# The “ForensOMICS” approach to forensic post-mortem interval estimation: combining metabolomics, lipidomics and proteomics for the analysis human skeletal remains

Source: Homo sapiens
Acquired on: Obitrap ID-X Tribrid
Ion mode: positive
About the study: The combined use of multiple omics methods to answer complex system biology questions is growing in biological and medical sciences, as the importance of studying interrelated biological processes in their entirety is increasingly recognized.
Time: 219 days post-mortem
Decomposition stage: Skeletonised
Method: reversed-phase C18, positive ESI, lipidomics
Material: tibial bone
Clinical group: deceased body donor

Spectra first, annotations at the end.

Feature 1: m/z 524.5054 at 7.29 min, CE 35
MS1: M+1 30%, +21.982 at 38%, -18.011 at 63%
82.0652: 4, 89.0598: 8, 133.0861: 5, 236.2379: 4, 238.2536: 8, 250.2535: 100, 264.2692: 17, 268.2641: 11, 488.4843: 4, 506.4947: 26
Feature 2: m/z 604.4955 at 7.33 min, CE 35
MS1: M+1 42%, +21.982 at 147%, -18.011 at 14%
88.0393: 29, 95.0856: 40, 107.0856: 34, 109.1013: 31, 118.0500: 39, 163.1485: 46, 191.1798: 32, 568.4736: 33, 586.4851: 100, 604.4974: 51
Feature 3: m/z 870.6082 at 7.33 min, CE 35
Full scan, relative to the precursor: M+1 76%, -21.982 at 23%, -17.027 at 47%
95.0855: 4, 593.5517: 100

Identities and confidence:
1 (524.5054): C33H66NO3+; most likely C33H65NO3 as [M+H]+. No structure assigned. Likely class: Sphingolipids.
Assigned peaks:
  82.0652 = C5H8N+
  238.2536 = C16H32N+
  250.2535 = C17H32N+
  264.2692 = C18H34N+
  268.2641 = C17H34NO+
  488.4843 = C33H62NO+ (2 H2O lost)
  506.4947 = C33H64NO2+ (H2O lost)
2 (604.4955): C37H66NO5+; most likely C37H65NO5 as [M+H]+. No structure assigned.
Assigned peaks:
  88.0393 = C3H6NO2+
  95.0856 = C7H11+
  107.0856 = C8H11+
  109.1013 = C8H13+
  118.0500 = C4H8NO3+
  163.1485 = C12H19+
  191.1798 = C14H23+
  568.4736 = C37H62NO3+ (2 H2O lost)
  586.4851 = C37H64NO4+ (H2O lost)
  604.4974 = C37H66NO5+ precursor
3 (870.6082): Level 3: PI 35:0 | C44H85O13P | [M+NH4]+.
Assigned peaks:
  593.5517 = C38H73O4+
